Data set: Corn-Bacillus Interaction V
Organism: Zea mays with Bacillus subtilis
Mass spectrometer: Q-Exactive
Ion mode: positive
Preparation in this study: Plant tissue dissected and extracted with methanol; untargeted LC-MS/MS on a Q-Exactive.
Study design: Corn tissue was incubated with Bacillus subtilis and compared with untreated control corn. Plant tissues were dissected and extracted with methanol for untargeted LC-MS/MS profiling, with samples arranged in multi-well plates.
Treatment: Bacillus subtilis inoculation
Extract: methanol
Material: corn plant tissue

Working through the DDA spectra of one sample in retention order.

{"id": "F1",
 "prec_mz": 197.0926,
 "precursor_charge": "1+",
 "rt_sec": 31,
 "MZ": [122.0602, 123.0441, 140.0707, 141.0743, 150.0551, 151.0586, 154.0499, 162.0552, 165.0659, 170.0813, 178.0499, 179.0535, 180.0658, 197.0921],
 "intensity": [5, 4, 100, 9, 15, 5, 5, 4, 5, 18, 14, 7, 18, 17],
 "ion": ["C7H8NO+ (C2H5NO2 lost)", "C7H7O2+ (C2H6N2O lost)", "C7H10NO2+ (C2H3NO lost)", "", "C8H8NO2+ (CH5NO lost)", "", "C7H8NO3+ (C2H5N lost)", "C9H8NO2+ (H2O + NH3 lost)", "C8H9N2O2+ (CH4O lost)", "C8H12NO3+ (HCN lost)", "", "", "C9H10NO3+ (NH3 lost)", "C9H13N2O3+ (precursor)"]}
Interpretation: Ion formula C9H13N2O3+; adduct and structure open. Estimated probability 0.99.

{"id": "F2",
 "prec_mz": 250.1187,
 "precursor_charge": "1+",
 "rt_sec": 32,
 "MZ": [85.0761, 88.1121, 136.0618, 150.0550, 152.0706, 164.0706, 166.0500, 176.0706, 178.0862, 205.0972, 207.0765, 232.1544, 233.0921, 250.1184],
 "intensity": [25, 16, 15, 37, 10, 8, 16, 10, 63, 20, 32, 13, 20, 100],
 "ion": ["C4H9N2+ (C8H7NO3 lost)", "", "", "C8H8NO2+ (C4H8N2O lost)", "C8H10NO2+ (C4H6N2O lost)", "C9H10NO2+ (C3H6N2O lost)", "C8H8NO3+ (C4H8N2 lost)", "C10H10NO2+ (C2H6N2O lost)", "C10H12NO2+ (C2H4N2O lost)", "C11H13N2O2+ (CH3NO lost)", "C10H11N2O3+ (C2H5N lost)", "", "C12H13N2O3+ (NH3 lost)", "C12H16N3O3+ (precursor)"]}
Interpretation: Ion formula probably C12H16N3O3+. Another ion of the same compound would help confirm this. Estimated probability 0.62.

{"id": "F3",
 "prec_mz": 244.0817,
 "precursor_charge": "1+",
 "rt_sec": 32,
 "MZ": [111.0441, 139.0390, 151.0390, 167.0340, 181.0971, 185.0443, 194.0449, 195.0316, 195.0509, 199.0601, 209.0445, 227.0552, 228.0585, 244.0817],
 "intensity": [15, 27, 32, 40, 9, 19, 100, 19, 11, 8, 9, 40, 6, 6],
 "ion": ["C6H7O2+ (C4H7NO4 lost)", "C7H7O3+ (C3H7NO3 lost)", "C8H7O3+ (C2H7NO3 lost)", "C8H7O4+ (C2H7NO2 lost)", "", "C8H9O5+ (C2H5NO lost)", "C9H8NO4+ (CH6O2 lost)", "", "", "C9H11O5+ (CH3NO lost)", "C10H9O5+ (H2O + NH3 lost)", "C10H11O6+ (NH3 lost)", "", "C10H14NO6+ (precursor)"]}
Interpretation: Ion formula C10H14NO6+; adduct and structure open. Estimated probability 1.00.

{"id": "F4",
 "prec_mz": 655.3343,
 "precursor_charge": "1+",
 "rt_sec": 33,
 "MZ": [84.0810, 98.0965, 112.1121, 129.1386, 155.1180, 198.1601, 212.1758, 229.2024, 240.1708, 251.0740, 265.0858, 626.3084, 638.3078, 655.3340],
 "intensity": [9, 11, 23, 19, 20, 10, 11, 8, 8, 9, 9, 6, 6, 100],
 "ion": ["C5H10N+", "C6H12N+", "C7H14N+", "C7H17N2+", "C8H15N2O+", "C10H20N3O+", "C11H22N3O+", "C11H25N4O+", "C12H22N3O2+", "", "C17H13O3+", "C33H44N3O9+ (CH3N lost)", "C34H44N3O9+ (NH3 lost)", "C34H47N4O9+ (precursor)"]}
Interpretation: Likely formula C34H46N4O9 ([M+H]+, ion C34H47N4O9+). Estimated probability 0.95.

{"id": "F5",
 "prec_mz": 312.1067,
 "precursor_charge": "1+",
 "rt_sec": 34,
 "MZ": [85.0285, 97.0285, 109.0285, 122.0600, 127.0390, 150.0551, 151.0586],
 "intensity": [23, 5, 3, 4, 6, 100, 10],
 "ion": ["C4H5O2+", "C5H5O2+", "", "C7H8NO+ (C7H10O6 lost)", "C6H7O3+ (C8H11NO4 lost)", "C8H8NO2+ (C6H10O5 lost)", ""]}
Interpretation: Ion formula probably C14H18NO7+. Another ion of the same compound would help confirm this. Estimated probability 0.56.

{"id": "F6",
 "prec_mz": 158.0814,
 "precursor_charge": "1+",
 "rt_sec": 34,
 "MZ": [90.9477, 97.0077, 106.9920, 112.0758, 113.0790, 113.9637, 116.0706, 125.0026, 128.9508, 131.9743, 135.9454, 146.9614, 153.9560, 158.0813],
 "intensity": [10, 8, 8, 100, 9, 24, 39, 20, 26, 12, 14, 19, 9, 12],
 "ion": ["", "", "", "C6H10NO+ (CH2O2 lost)", "", "", "C5H10NO2+ (C2H2O lost)", "", "", "", "", "", "", "C7H12NO3+ (precursor)"]}
Interpretation: Likely formula C7H11NO3 ([M+H]+, ion C7H12NO3+). Estimated probability 0.92.

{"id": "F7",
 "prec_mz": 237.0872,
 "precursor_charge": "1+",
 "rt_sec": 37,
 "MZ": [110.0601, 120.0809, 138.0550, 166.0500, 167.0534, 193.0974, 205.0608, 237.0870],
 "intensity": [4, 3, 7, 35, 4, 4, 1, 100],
 "ion": ["C6H8NO+ (C5H5NO3 lost)", "C8H10N+ (C3H3NO4 lost)", "C7H8NO2+ (C4H5NO2 lost)", "C8H8NO3+ (C3H5NO lost)", "", "C10H13N2O2+ (CO2 lost)", "C10H9N2O3+ (CH4O lost)", "C11H13N2O4+ (precursor)"]}
Interpretation: Likely formula C11H12N2O4 ([M+H]+, ion C11H13N2O4+). Estimated probability 0.86.

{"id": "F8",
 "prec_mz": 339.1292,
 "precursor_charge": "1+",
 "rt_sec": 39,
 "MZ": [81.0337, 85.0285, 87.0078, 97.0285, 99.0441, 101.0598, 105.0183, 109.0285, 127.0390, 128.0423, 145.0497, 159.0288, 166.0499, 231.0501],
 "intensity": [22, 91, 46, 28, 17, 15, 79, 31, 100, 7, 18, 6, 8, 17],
 "ion": ["C5H5O+", "C4H5O2+", "C3H3O3+", "C5H5O2+", "C5H7O2+", "C5H9O2+", "C3H5O4+", "C6H5O2+", "C6H7O3+", "", "C6H9O4+ (C7H14O6 lost)", "C6H7O5+ (C7H16O5 lost)", "", ""]}
Interpretation: Likely formula C13H22O10 ([M+H]+, ion C13H23O10+). Estimated probability 0.99.

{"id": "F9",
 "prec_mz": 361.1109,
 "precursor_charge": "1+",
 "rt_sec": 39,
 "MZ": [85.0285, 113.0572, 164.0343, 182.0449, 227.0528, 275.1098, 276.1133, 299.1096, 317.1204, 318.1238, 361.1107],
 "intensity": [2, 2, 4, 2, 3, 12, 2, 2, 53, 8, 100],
 "ion": ["", "", "", "", "C8H12NaO6+ (C5H10O4 lost)", "C10H20NaO7+ (C3H2O3 lost)", "", "", "C12H22NaO8+ (CO2 lost)", "", "C13H22NaO10+ (precursor)"]}
Interpretation: Likely formula C13H22O10 ([M+Na]+, ion C13H22NaO10+). Estimated probability 0.98.

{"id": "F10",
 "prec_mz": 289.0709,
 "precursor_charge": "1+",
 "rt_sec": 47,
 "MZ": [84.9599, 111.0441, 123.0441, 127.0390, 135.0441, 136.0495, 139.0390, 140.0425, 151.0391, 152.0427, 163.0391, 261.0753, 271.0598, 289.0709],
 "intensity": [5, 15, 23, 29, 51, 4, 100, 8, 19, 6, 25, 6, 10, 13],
 "ion": ["", "C6H7O2+ (C9H6O4 lost)", "C7H7O2+ (C8H6O4 lost)", "C6H7O3+ (C9H6O3 lost)", "C8H7O2+ (C7H6O4 lost)", "", "C7H7O3+ (C8H6O3 lost)", "", "C8H7O3+ (C7H6O3 lost)", "", "C9H7O3+ (C6H6O3 lost)", "C14H13O5+ (CO lost)", "C15H11O5+ (H2O lost)", "C15H13O6+ (precursor)"]}
Interpretation: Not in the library, but it fragments like Dihydrodaidzein (O=C1c2ccc(O)cc2OCC1c1ccc(O)cc1) offset by +31.9898 = +O2. (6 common, 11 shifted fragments) Formula C15H12O6, [M+H]+. Treat the relationship as a lead only.

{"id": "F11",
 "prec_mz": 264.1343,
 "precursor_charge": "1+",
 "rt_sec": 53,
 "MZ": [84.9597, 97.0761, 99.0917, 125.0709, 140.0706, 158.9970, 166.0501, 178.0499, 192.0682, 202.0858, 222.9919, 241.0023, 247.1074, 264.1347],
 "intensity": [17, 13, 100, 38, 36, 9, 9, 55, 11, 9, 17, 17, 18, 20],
 "ion": ["", "C5H9N2+ (C8H9NO3 lost)", "C5H11N2+ (C8H7NO3 lost)", "C6H9N2O+ (C7H9NO2 lost)", "C7H10NO2+ (C6H8N2O lost)", "", "C8H8NO3+ (C5H10N2 lost)", "C9H8NO3+ (C4H10N2 lost)", "C13H8N2+•", "C12H12NO2+ (CH6N2O lost)", "", "", "C13H15N2O3+ (NH3 lost)", "C13H18N3O3+ (precursor)"]}
Interpretation: Likely formula C13H17N3O3 ([M+H]+, ion C13H18N3O3+). Estimated probability 0.84.

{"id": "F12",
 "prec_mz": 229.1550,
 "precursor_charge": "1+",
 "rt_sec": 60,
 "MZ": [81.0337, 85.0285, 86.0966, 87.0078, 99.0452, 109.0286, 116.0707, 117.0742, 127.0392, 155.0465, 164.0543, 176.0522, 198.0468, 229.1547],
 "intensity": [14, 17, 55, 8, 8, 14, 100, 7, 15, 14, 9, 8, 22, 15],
 "ion": ["C5H5O+ (C6H16N2O2 lost)", "C4H5O2+ (C7H16N2O lost)", "C5H12N+ (C6H9NO3 lost)", "C3H3O3+ (C8H18N2 lost)", "", "C6H5O2+ (C5H16N2O lost)", "C5H10NO2+ (C6H11NO lost)", "", "C6H7O3+ (C5H14N2 lost)", "", "", "", "", "C11H21N2O3+ (precursor)"]}
Interpretation: Likely formula C11H20N2O3 ([M+H]+, ion C11H21N2O3+). Likely class: Carboxylic acids and derivatives. Estimated probability 0.93.
Chance of each structure for C11H20N2O3 [M+H]+: Leucylproline, CC(C)CC(N)C(=O)N1CCCC1C(=O)O (0.08) | H-Ile-Pro-OH, CCC(C)C(N)C(=O)N1CCCC1C(=O)O (0.05) | none of these (0.87)
